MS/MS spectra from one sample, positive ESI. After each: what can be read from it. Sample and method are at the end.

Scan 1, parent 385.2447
VERY STRONG (above 50% of base peak): 173.0921 [C7H13N2O3+]
STRONG (20-50%): 70.0654 [C4H8N+]
MEDIUM (5-20%): 86.0965 [C5H12N+] / 232.9280 / 72.0810 [C4H10N+] / 185.1648 [C10H21N2O+] / 250.9386
WEAK (below 5%): 104.0704 [C4H10NO2+] / 174.0962
Interpretation: C18H33N4O5+; most likely C18H32N4O5 as [M+H]+. No structure assigned. RT 1.4 min.
Ranked candidates for C18H32N4O5 [M+H]+: 0.11 CC(C)CC(NC(=O)C(N)C(C)C)C(=O)N1CCCC1C(=O)NCC(=O)O; 0.04 CCC(C)C(NC(=O)C(N)C(C)C)C(=O)N1CCCC1C(=O)NCC(=O)O (in silico); 0.85 not listed

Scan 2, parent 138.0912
VERY STRONG (above 50% of base peak): 121.0648 [C8H9O+ loss of NH3] / 138.0914 [C8H12NO+ precursor] / 56.9652
MEDIUM (5-20%): 84.9598 / 93.0699 [C7H9+ loss of CH3NO] / 126.0438 / 122.0681 / 82.0652 [C5H8N+ loss of C3H4O] / 113.0359 / 128.9507 / 95.0491 [C6H7O+ loss of C2H5N]
WEAK (below 5%): 97.9914 / 110.0602 [C6H8NO+ loss of C2H4] / 79.0180 [C5H3O+ loss of C3H9N]
Interpretation: Composition C8H12NO+; not identified further. RT 1.5 min.

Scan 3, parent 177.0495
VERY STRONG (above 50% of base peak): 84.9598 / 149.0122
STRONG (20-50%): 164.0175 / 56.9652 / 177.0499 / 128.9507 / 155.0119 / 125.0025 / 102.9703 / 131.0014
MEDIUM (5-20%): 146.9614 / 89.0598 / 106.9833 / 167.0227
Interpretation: No annotation. RT 1.6 min.

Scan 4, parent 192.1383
VERY STRONG (above 50% of base peak): 105.0699 [C8H9+ loss of C4H9NO]
STRONG (20-50%): 192.1382 [C12H18NO+ precursor]
MEDIUM (5-20%): 146.9964 / 128.9859
WEAK (below 5%): 174.1278 [C12H16N+ loss of H2O] / 84.9597
Interpretation: Composition C12H18NO+; not identified further. RT 1.6 min.

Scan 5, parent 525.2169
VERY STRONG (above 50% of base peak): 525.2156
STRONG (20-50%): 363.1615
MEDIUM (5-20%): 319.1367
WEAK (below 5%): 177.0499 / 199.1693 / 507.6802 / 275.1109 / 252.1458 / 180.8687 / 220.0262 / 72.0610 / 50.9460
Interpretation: No confident match or formula. RT 1.7 min.

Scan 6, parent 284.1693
VERY STRONG (above 50% of base peak): 89.0597 [C4H9O2+] / 133.0859
STRONG (20-50%): 73.0286 [C3H5O2+] / 239.1488 [C10H23O6+ loss of CH3NO]
MEDIUM (5-20%): 177.1121 [C8H17O4+] / 121.0647 [C8H9O+] / 266.1383 / 267.1431 [C11H23O7+ loss of NH3]
WEAK (below 5%): 151.0965 [C6H15O4+] / 90.0630
Interpretation: C11H26NO7+; most likely C11H22O7 as [M+NH4]+. No structure assigned. RT 1.7 min.
Ranked candidates for C11H22O7 [M+NH4]+: 0.21 O=COCCOCCOCCOCCOCCO (in silico); 0.79 not listed

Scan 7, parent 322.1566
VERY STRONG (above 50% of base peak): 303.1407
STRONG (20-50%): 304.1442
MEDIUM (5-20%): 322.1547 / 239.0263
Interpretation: No annotation. RT 1.7 min.

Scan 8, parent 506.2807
VERY STRONG (above 50% of base peak): 89.0597 [C4H9O2+] / 133.0859 / 327.2011 [C14H31O8+]
MEDIUM (5-20%): 177.1122 [C8H17O4+]
WEAK (below 5%): 328.2047
Interpretation: C20H44NO13+; most likely C20H40O13 as [M+NH4]+. No structure assigned. RT 1.7 min.
Ranked candidates for C20H40O13 [M+NH4]+: 0.20 OCCOCCOCCOCCOCCOCCOCCOC1OC(CO)C(O)C(O)C1O (in silico); 0.80 not listed

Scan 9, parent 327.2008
VERY STRONG (above 50% of base peak): 89.0597 [C4H9O2+ (piece *CCOCCO)] / 133.0859
STRONG (20-50%): 103.0389 [C4H7O3+]
MEDIUM (5-20%): 177.1122 [C8H17O4+ (piece *CCOCCOCCOCCO)] / 116.0706 / 86.0965 / 87.0440 [C4H7O2+] / 283.1743 [C12H27O7+ loss of C2H4O] / 70.0654 / 265.1283 [C11H21O7+ loss of C3H10O] / 103.0753 [C5H11O2+] / 185.1650
WEAK (below 5%): 263.9036 / 163.0963 [C7H15O4+ (piece *COCCOCCOCCO)]
Interpretation: [M+H]+ of C14H30O8: heptaethylene glycol, OCCOCCOCCOCCOCCOCCOCCO. Likely class: Organooxygen compounds. RT 1.7 min.
Ranked candidates for C14H30O8 [M+H]+: 0.93 heptaethylene glycol, OCCOCCOCCOCCOCCOCCOCCO; 0.07 not listed

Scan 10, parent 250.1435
VERY STRONG (above 50% of base peak): 250.1436 [C14H20NO3+ precursor] / 105.0699 [C8H9+]
STRONG (20-50%): 134.0964 [C9H12N+]
MEDIUM (5-20%): 232.1334 [C14H18NO2+ loss of H2O] / 232.9280 / 176.1069 [C11H14NO+ loss of C3H6O2]
WEAK (below 5%): 84.9597 / 192.1017 [C11H14NO2+ loss of C3H6O] / 226.9543 / 106.0732
Interpretation: Tentative composition C14H20NO3+. RT 1.8 min.

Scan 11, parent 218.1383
VERY STRONG (above 50% of base peak): 72.0810 [C4H10N+]
STRONG (20-50%): 200.1280 [C10H18NO3+ loss of H2O]
MEDIUM (5-20%): 84.9598 / 194.9436 / 191.9413 / 97.0760 / 73.0844 / 200.9469 / 218.1383 [C10H20NO4+ precursor] / 200.9260 / 121.0648 [C8H9O+ loss of C2H11NO3] / 55.0547 [C4H7+]
WEAK (below 5%): 87.0442 [C4H7O2+] / 118.0863 [C5H12NO2+]
Interpretation: Composition C10H20NO4+; not identified further. RT 1.9 min.

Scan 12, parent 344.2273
VERY STRONG (above 50% of base peak): 89.0597 [C4H9O2+] / 116.0706 / 87.0441 [C4H7O2+] / 133.0859
STRONG (20-50%): 144.1020 / 86.0965 / 232.9282 / 201.1235 / 70.0654 / 327.2006 [C14H31O8+ loss of NH3]
MEDIUM (5-20%): 250.9384 / 103.0391 [C4H7O3+] / 72.0810 / 123.1169 [C9H15+]
Interpretation: Composition C14H34NO8+; not identified further. Likely class: Organooxygen compounds. RT 1.9 min.

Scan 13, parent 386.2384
VERY STRONG (above 50% of base peak): 103.0390 [C4H7O3+]
STRONG (20-50%): 133.0859 / 89.0597 [C4H9O2+] / 147.0652 [C6H11O4+] / 323.1694 [C14H27O8+ loss of C2H9NO] / 341.1803 [C14H29O9+ loss of C2H7N] / 87.0441 [C4H7O2+] / 70.0654
MEDIUM (5-20%): 386.2386 [C16H36NO9+ precursor] / 191.0914 [C8H15O5+] / 232.9280 / 131.0704 [C6H11O3+] / 235.1176 / 215.1394
Interpretation: Composition C16H36NO9+; not identified further. RT 1.9 min.

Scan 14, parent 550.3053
VERY STRONG (above 50% of base peak): 89.0596 [C4H9O2+] / 327.2009 [C14H31O8+] / 133.0858
MEDIUM (5-20%): 177.1125 [C8H17O4+] / 180.0763 / 134.0714
WEAK (below 5%): 136.0867 / 328.2027
Interpretation: C22H48NO14+; most likely C22H44O14 as [M+NH4]+. No structure assigned. Likely class: Organooxygen compounds. RT 2.0 min.
Ranked candidates for C22H44O14 [M+NH4]+: 0.20 OCCOCCOCCOCCOCCOCCOCCOCCOC1OC(CO)C(O)C(O)C1O (in silico); 0.80 not listed

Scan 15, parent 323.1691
VERY STRONG (above 50% of base peak): 103.0390 [C4H7O3+]
STRONG (20-50%): 89.0597 [C4H9O2+] / 87.0441 [C4H7O2+]
MEDIUM (5-20%): 133.0859 / 147.0652 [C6H11O4+] / 131.0704 [C6H11O3+] / 277.0953 / 304.1440 / 59.0496 [C3H7O+] / 86.0601
Interpretation: Composition C14H27O8+; not identified further. RT 2.0 min.
Ranked candidates for C14H26O8 [M+H]+: 0.43 1,4,7,10,13,16,19-heptaoxacyclohenicosan-2-one, O=C1COCCOCCOCCOCCOCCOCCO1; 0.57 not listed

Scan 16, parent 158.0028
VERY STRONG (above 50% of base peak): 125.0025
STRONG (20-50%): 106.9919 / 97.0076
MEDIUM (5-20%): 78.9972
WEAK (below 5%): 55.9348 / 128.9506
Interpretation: Unknown. RT 2.1 min.

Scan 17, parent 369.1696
VERY STRONG (above 50% of base peak): 193.0651 [C14H9O+] / 351.1596 [C22H23O4+ loss of H2O]
STRONG (20-50%): 263.1068 [C18H15O2+]
MEDIUM (5-20%): 149.0389 / 123.0232 / 89.0597 / 121.0076 / 133.0860 / 147.0233 / 219.0806 [C16H11O+] / 352.1631 / 137.0389
WEAK (below 5%): 147.1169 [C11H15+]
Interpretation: The ion is best explained as C22H25O5+. RT 2.1 min.

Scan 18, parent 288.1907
VERY STRONG (above 50% of base peak): 129.1022 [C6H13N2O+] / 72.0810 [C4H10N+]
STRONG (20-50%): 86.0965 [C5H12N+] / 143.1180 [C7H15N2O+] / 157.0972 [C7H13N2O2+] / 207.0873
MEDIUM (5-20%): 132.1020 [C6H14NO2+] / 90.9766 / 206.0935 / 171.1128 [C8H15N2O2+] / 118.0863 [C5H12NO2+] / 70.0654 [C4H8N+]
WEAK (below 5%): 220.9346 / 189.1233 [C8H17N2O3+ loss of C5H9NO]
Interpretation: C13H26N3O4+; most likely C13H25N3O4 as [M+H]+. No structure assigned. RT 2.2 min.
Ranked candidates for C13H25N3O4 [M+H]+: 0.07 Gly-Ile-Val, CCC(C)C(NC(=O)CN)C(=O)NC(C(=O)O)C(C)C; 0.06 Gly-Val-Ile, CCC(C)C(NC(=O)C(NC(=O)CN)C(C)C)C(=O)O; 0.87 not listed

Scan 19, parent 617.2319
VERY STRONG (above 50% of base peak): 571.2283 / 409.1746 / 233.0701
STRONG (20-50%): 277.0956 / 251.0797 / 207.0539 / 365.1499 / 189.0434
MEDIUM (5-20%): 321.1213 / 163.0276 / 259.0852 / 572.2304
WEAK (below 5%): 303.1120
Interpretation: Unassigned. RT 2.2 min.

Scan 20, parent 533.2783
VERY STRONG (above 50% of base peak): 89.0598 [C4H9O2+] / 133.0860
MEDIUM (5-20%): 177.1123 [C8H17O4+] / 371.2278 [C16H35O9+] / 437.2363 [C20H37O10+ loss of C2H8O4]
Interpretation: C22H45O14+; most likely C22H44O14 as [M+H]+. No structure assigned. Likely class: Organooxygen compounds. RT 2.2 min.
Ranked candidates for C22H44O14 [M+H]+: 0.19 OCCOCCOCCOCCOCCOCCOCCOCCOC1OC(CO)C(O)C(O)C1O (in silico); 0.81 not listed

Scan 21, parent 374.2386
VERY STRONG (above 50% of base peak): 87.0441 [C4H7O2+] / 89.0598 [C4H9O2+]
STRONG (20-50%): 133.0860 / 131.0703 [C6H11O3+]
MEDIUM (5-20%): 283.1747 [C12H27O7+ loss of C3H9NO2] / 175.0965 [C8H15O4+] / 177.1123 [C8H17O4+] / 239.1490 [C10H23O6+] / 219.1231 / 103.0754 [C5H11O2+] / 59.0496 [C3H7O+]
Interpretation: C15H36NO9+; most likely C15H32O9 as [M+NH4]+. No structure assigned. Likely class: Organooxygen compounds. RT 2.3 min.
Ranked candidates for C15H32O9 [M+NH4]+: 0.16 OCCOCCOCCOCCOCCOCCOCC(O)CO; 0.84 not listed

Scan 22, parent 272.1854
VERY STRONG (above 50% of base peak): 58.0656 [C3H8N+] / 272.1857 [C14H26NO4+ precursor]
STRONG (20-50%): 123.1169 [C9H15+]
MEDIUM (5-20%): 140.1435 [C9H18N+] / 81.0701 [C6H9+] / 192.9109 / 84.9598 / 121.0649 [C8H9O+] / 84.0809 [C5H10N+] / 248.9008 / 86.0965 [C5H12N+] / 115.0391 [C5H7O3+]
WEAK (below 5%): 70.0655 [C4H8N+]
Interpretation: C14H26NO4+; most likely C14H25NO4 as [M+H]+. No structure assigned. RT 2.3 min.
Ranked candidates for C14H25NO4 [M+H]+: 0.25 COC(=O)CCC(=O)OC1CC(C)(C)NC(C)(C)C1; 0.23 CC1(C)CC(OC(=O)CCCC(=O)O)CC(C)(C)N1; 0.04 CC(CC(=O)OC1CC(C)(C)NC(C)(C)C1)C(=O)O; 0.48 not listed

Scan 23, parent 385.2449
VERY STRONG (above 50% of base peak): 72.0811 [C4H10N+] / 171.1129 [C8H15N2O2+] / 143.1180 [C7H15N2O+] / 116.0706 [C5H10NO2+]
STRONG (20-50%): 215.1393 [C10H19N2O3+] / 87.0442 [C4H7O2+]
MEDIUM (5-20%): 270.1810 [C13H24N3O3+] / 225.1600 [C12H21N2O2+] / 89.0598 / 70.0654 [C4H8N+] / 113.0597 [C6H9O2+] / 103.0390 [C4H7O3+] / 133.0860
WEAK (below 5%): 172.1165
Interpretation: C18H33N4O5+; most likely C18H32N4O5 as [M+H]+. No structure assigned. RT 2.3 min.

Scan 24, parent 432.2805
VERY STRONG (above 50% of base peak): 87.0441 [C4H7O2+] / 89.0598 [C4H9O2+] / 133.0860
STRONG (20-50%): 86.0965
MEDIUM (5-20%): 111.0917 / 131.0704 [C6H11O3+] / 177.1122 [C8H17O4+] / 175.0966 [C8H15O4+] / 194.1654 / 173.1287 / 113.0598 [C6H9O2+] / 84.0808 / 72.0811 / 103.0391 [C4H7O3+]
Interpretation: Composition C18H42NO10+; not identified further. RT 2.3 min.

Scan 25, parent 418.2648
VERY STRONG (above 50% of base peak): 89.0598 [C4H9O2+] / 133.0860
STRONG (20-50%): 87.0442 [C4H7O2+] / 103.0390 [C4H7O3+]
MEDIUM (5-20%): 101.0598 [C5H9O2+] / 401.2384 [C17H37O10+ loss of NH3] / 177.1123 [C8H17O4+] / 57.0340 [C3H5O+] / 131.0704 [C6H11O3+] / 145.0859 [C7H13O3+] / 119.0704 [C5H11O3+]
WEAK (below 5%): 86.0965 / 163.0964 [C7H15O4+] / 104.0422
Interpretation: C17H40NO10+; most likely C17H36O10 as [M+NH4]+. No structure assigned. RT 2.3 min.

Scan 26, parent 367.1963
VERY STRONG (above 50% of base peak): 103.0390 [C4H7O3+] / 89.0598 [C4H9O2+]
STRONG (20-50%): 87.0442 [C4H7O2+] / 133.0859
MEDIUM (5-20%): 147.0652 [C6H11O4+] / 131.0703 [C6H11O3+] / 59.0496 [C3H7O+]
WEAK (below 5%): 103.0752 [C5H11O2+] / 86.0602 / 70.0655 / 191.0914 [C8H15O5+]
Interpretation: C16H31O9+; most likely C16H30O9 as [M+H]+. No structure assigned. RT 2.4 min.
Ranked candidates for C16H30O9 [M+H]+: 0.17 O=C1COCCOCCOCCOCCOCCOCCOCCO1 (in silico); 0.83 not listed

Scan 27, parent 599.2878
VERY STRONG (above 50% of base peak): 599.2892 [C24H48NaO15+ precursor]
STRONG (20-50%): 437.2360 [C18H38NaO10+]
WEAK (below 5%): 438.2393
Interpretation: C24H48NaO15+; most likely C24H48O15 as [M+Na]+. No structure assigned. Another ion of the same compound would help confirm this. RT 2.4 min.

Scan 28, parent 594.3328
VERY STRONG (above 50% of base peak): 89.0597 [C4H9O2+] / 133.0859
MEDIUM (5-20%): 415.2539 [C18H39O10+] / 177.1122 [C8H17O4+] / 87.0441 [C4H7O2+]
Interpretation: C24H52NO15+; most likely C24H48O15 as [M+NH4]+. No structure assigned. RT 2.4 min.
Ranked candidates for C24H48O15 [M+NH4]+: 0.21 OCCOCCOCCOCCOCCOCCOCCOCCOCCOC1OC(CO)C(O)C(O)C1O (in silico); 0.79 not listed

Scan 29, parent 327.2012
VERY STRONG (above 50% of base peak): 89.0598 [C4H9O2+ (piece *CCOCCO)]
STRONG (20-50%): 133.0859 / 246.0774
MEDIUM (5-20%): 177.1122 [C8H17O4+ (piece *CCOCCOCCOCCO)] / 70.0654 / 117.0546 [C5H9O3+] / 87.0441 [C4H7O2+] / 208.0288
WEAK (below 5%): 182.0495 / 224.0647
Interpretation: [M+H]+ of C14H30O8: heptaethylene glycol, OCCOCCOCCOCCOCCOCCOCCO. RT 2.4 min.
Ranked candidates for C14H30O8 [M+H]+: 0.94 heptaethylene glycol, OCCOCCOCCOCCOCCOCCOCCO; 0.06 not listed

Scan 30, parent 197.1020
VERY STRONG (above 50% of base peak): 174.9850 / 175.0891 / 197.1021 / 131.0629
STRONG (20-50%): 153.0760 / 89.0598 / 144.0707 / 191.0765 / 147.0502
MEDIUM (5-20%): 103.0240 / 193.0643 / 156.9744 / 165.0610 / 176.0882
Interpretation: No annotation. RT 2.4 min.

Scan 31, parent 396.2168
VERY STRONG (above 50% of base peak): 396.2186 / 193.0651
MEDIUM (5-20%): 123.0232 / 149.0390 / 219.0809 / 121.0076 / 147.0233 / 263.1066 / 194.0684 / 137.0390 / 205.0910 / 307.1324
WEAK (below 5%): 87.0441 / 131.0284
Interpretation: Unknown. RT 2.4 min.

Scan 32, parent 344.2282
VERY STRONG (above 50% of base peak): 89.0598 [C4H9O2+ (piece *CCOCCO)] / 133.0860
STRONG (20-50%): 327.2014 [C14H31O8+ loss of NH3]
MEDIUM (5-20%): 177.1123 [C8H17O4+ (piece *CCOCCOCCOCCO)] / 86.0965 / 87.0442 [C4H7O2+] / 232.9288
Interpretation: [M+NH4]+ of C14H30O8: heptaethylene glycol, OCCOCCOCCOCCOCCOCCOCCO. RT 2.5 min.
Ranked candidates for C14H30O8 [M+NH4]+: 0.95 heptaethylene glycol, OCCOCCOCCOCCOCCOCCOCCO; 0.05 not listed

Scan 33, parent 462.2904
VERY STRONG (above 50% of base peak): 89.0598 [C4H9O2+] / 133.0860
STRONG (20-50%): 87.0441 [C4H7O2+]
MEDIUM (5-20%): 177.1122 [C8H17O4+] / 101.0598 [C5H9O2+] / 103.0390 [C4H7O3+] / 86.0965 / 445.2651 [C19H41O11+ loss of NH3] / 131.0704 [C6H11O3+] / 57.0340 [C3H5O+] / 145.0859 [C7H13O3+] / 119.0703 [C5H11O3+]
Interpretation: Composition C19H44NO11+; not identified further. RT 2.5 min.

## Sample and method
Species: Homo sapiens
Mass spectrometer: Q Exactive
Study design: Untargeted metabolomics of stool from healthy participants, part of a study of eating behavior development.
Material: stool
Method: C18 RP-UHPLC, Q Exactive, positive mode
Clinical group: healthy
Extract: ethanol-water (9:1)
Dataset: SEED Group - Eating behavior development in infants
